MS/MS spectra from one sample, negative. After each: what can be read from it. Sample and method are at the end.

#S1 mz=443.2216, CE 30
110.9856 (303, CH4O4P-), 167.0125 (300), 185.0221 (999, C4H10O6P-), 231.2150 (229), 275.2008 (276, C18H27O2-)
-> Composition C22H36O7P-; not identified further. Class: Glycerophospholipids. Estimated probability 0.97. Retention time: 465 s.

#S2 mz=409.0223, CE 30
258.2592 (68), 299.0207 (460), 314.0430 (999, C16H10O7-•), 329.0665 (240, C17H13O7-)
-> Likely formula C17H14O10S ([M-H]-, ion C17H13O10S-). Estimated probability 0.99. Retention time: 318 s.

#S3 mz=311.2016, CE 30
134.0737 (27), 149.0968 (999, C10H13O-), 183.0105 (81), 311.2061 (32)
-> Likely formula C21H28O2 ([M-H]-, ion C21H27O2-). Estimated probability 1.00. Retention time: 397 s.
Structure candidates for C21H28O2 [M-H]-, most likely first: 2-[(3,5-diethyl-2-hydroxyphenyl)methyl]-4,6-diethylphenol, CCc1cc(CC)c(O)c(Cc2cc(CC)cc(CC)c2O)c1 13% | 4-tert-butyl-2-[(5-tert-butyl-2-hydroxyphenyl)methyl]phenol, CC(C)(C)c1ccc(O)c(Cc2cc(C(C)(C)C)ccc2O)c1 6% | Cc1ccc(C(C)C)c(O)c1Cc1c(C)ccc(C(C)C)c1O 5% | other 76%

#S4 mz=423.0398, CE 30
242.0217 (10), 257.0453 (12), 269.0461 (17), 270.0175 (12), 285.0406 (46, C15H9O6-), 312.9727 (13), 313.0355 (786, C16H9O7-), 328.0591 (999, C17H12O7-•), 343.0826 (246, C18H15O7-)
-> Likely formula C18H16O10S ([M-H]-, ion C18H15O10S-). Estimated probability 0.98. Retention time: 284 s.
Structure candidates for C18H16O10S [M-H]-, most likely first: Mikanin 3-O-sulfate, COc1ccc(-c2oc3cc(OC)c(OC)c(O)c3c(=O)c2OS(=O)(=O)O)cc1 6% | Quercetin 7,3',4'-trimethyl ether 3-sulfate, COc1cc(O)c2c(=O)c(OS(=O)(=O)O)c(-c3ccc(OC)c(OC)c3)oc2c1 4% | COc1ccc(-c2oc3cc(OS(=O)(=O)O)c(OC)c(O)c3c(=O)c2OC)cc1 (in silico) 4% | other 86%

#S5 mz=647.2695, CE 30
161.0238 (759, C9H5O3-), 179.0356 (333, C9H7O4-), 426.4727 (60), 603.2832 (999, C32H43O11-)
-> Likely formula C33H44O13 ([M-H]-, ion C33H43O13-). Estimated probability 0.97. Retention time: 313 s.

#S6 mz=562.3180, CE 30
168.0434 (13), 224.0694 (69, C7H15NO5P-), 242.0786 (20), 253.0950 (15), 277.2174 (999, C18H29O2-), 278.2217 (17), 279.2318 (101, C18H31O2-), 280.2363 (176), 502.2949 (142, C25H45NO7P-)
-> LPC 18:3, C26H48NO7P, [M+HCOO]-; lysophosphatidylcholine by its class-specific fragments. The chain is known only by its carbons and double bonds. Retention time: 408 s.

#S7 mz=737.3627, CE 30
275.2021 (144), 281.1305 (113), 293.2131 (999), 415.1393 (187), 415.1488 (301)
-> Not annotated. Retention time: 302 s.

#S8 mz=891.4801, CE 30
185.0233 (10), 277.2179 (678, C18H29O2-), 445.2367 (999), 445.7275 (12)
-> Composition C44H77O14P2-; not identified further. This ion alone may not settle the call. Estimated probability 0.96. Retention time: 471 s.

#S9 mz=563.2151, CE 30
133.0065 (35), 135.0449 (69, C8H7O2-), 161.0242 (999, C9H5O3-), 179.0361 (84), 519.2261 (584)
-> Likely formula C28H36O12 ([M-H]-, ion C28H35O12-). Estimated probability 0.99. Retention time: 283 s.

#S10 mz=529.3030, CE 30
113.0243 (139, C5H5O3-), 175.0257 (20), 205.0739 (21), 249.0614 (170, C9H13O8-), 267.0713 (76, C9H15O9-), 279.2334 (999, C18H31O2-), 511.2896 (19), 529.3021 (143, C27H45O10- precursor)
-> Likely formula C27H46O10 ([M-H]-, ion C27H45O10-). Estimated probability 0.95. Retention time: 416 s.
Structure candidates for C27H46O10 [M-H]-, most likely first: CCCCCC=CCC=CCCCCCCCC(=O)OCC(O)COC1OC(C(=O)O)C(O)C(O)C1O 16% | other 84%

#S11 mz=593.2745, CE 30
152.9956 (999, C3H6O5P-), 171.0068 (40, C3H8O6P-), 223.0016 (180, C6H8O7P-), 241.0122 (390, C6H10O8P-), 259.0223 (29), 277.2178 (791, C18H29O2-), 315.0490 (368), 333.0610 (32), 593.2748 (524, C27H46O12P- precursor)
-> Fragments are those of a lysophosphatidylinositol. Mass fits LPI 18:3, C27H47O12P, as [M-H]-. Retention time: 430 s.

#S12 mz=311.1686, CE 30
119.0499 (28), 149.0966 (37), 170.0048 (31), 183.0119 (999, C8H7O3S-), 184.0195 (139, C8H8O3S-•), 197.0284 (21), 198.0354 (23), 225.0603 (13), 239.0744 (15), 311.1689 (560, C17H27O3S- precursor)
-> Composition C17H27O3S-; not identified further. Estimated probability 1.00. Retention time: 460 s.

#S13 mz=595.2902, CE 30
152.9954 (999, C3H6O5P-), 171.0064 (39), 223.0015 (176, C6H8O7P-), 241.0120 (381, C6H10O8P-), 259.0229 (30), 279.2332 (943, C18H31O2-), 315.0491 (372), 333.0609 (34), 595.2901 (690, C27H48O12P- precursor)
-> LPI 18:2, C27H49O12P, [M-H]-; lysophosphatidylinositol by its class-specific fragments. Double-bond position and branching are not determined. Retention time: 464 s.

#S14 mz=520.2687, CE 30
152.9955 (999, C3H6O5P-), 171.0054 (43, C3H8O6P-), 279.2335 (20), 433.2390 (57)
-> Composition C24H43NO9P-; not identified further. Estimated probability 1.00. Retention time: 444 s.

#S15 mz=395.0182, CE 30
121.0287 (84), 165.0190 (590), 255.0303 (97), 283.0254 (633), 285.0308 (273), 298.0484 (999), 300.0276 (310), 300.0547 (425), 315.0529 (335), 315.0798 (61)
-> Unassigned. Retention time: 294 s.

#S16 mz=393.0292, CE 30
255.0295 (111), 270.0558 (10), 283.0252 (708), 298.0483 (999, C16H10O6-•), 313.0720 (240, C17H13O6-)
-> Likely formula C17H14O9S ([M-H]-, ion C17H13O9S-). Estimated probability 0.99. Retention time: 296 s.

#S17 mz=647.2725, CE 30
161.0237 (616, C9H5O3-), 179.0329 (130), 210.8352 (64), 423.0414 (77), 561.2706 (79, C30H41O10-), 603.2827 (999, C32H43O11-), 619.8598 (39)
-> Likely formula C33H44O13 ([M-H]-, ion C33H43O13-). Estimated probability 0.97. Retention time: 282 s.

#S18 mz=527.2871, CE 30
113.0241 (178, C5H5O3-), 117.0190 (31), 175.0253 (51, C6H7O6-), 249.0616 (155, C9H13O8-), 267.0713 (109, C9H15O9-), 277.2177 (999, C18H29O2-), 527.2877 (180, C27H43O10- precursor)
-> Likely formula C27H44O10 ([M-H]-, ion C27H43O10-). Estimated probability 0.97. Retention time: 396 s.
Structure candidates for C27H44O10 [M-H]-, most likely first: CCC=CCC=CCC=CCCCCCCCC(=O)OCC(O)COC1OC(C(=O)O)C(O)C(O)C1O (in silico) 13% | other 87%

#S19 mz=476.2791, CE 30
140.0115 (26), 152.9947 (13), 196.0388 (76), 214.0482 (21), 261.2209 (11), 279.2333 (999, C18H31O2-)
-> lysophosphatidylethanolamine; LPE 18:2; C23H44NO7P; [M-H]-. Retention time: 414 s.

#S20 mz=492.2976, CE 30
119.0494 (120, C8H7O-), 163.0397 (157, C9H7O3-), 180.0664 (999, C9H10NO3-), 302.2116 (89, C19H28NO2-), 328.1896 (46, C20H26NO3-), 330.2096 (78), 348.2185 (53, C20H30NO4-), 386.2545 (135, C20H36NO6-), 492.2979 (709, C27H42NO7- precursor)
-> Likely formula C27H43NO7 ([M-H]-, ion C27H42NO7-). Class: Carboxylic acids and derivatives. Estimated probability 0.96. Retention time: 269 s.

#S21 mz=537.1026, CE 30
161.0236 (420, C9H5O3-), 179.0334 (151), 201.0165 (367, C9H6NaO4-), 226.9581 (75), 335.0775 (135, C16H15O8-), 375.0695 (999), 493.2148 (148)
-> Composition C25H22NaO12-; not identified further. This ion alone may not settle the call. Estimated probability 0.97. Retention time: 272 s.

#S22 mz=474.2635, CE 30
140.0110 (35), 152.9936 (11), 196.0385 (118, C5H11NO5P-), 214.0499 (35), 257.1897 (10), 277.2175 (999, C18H29O2-), 277.7403 (20)
-> lysophosphatidylethanolamine; LPE 18:3; C23H42NO7P; [M-H]-. Retention time: 395 s.

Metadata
Source: Ipomoea batatas
MS platform: Shimadzu LCMS-9030
Preparation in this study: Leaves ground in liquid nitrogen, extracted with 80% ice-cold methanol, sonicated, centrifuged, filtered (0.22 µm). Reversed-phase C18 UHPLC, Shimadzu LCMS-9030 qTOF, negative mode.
Material: leaves
Method: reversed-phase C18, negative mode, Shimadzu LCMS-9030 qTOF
Extract: 80% methanol
Strain: Atacama
Sample: number: 1
Project: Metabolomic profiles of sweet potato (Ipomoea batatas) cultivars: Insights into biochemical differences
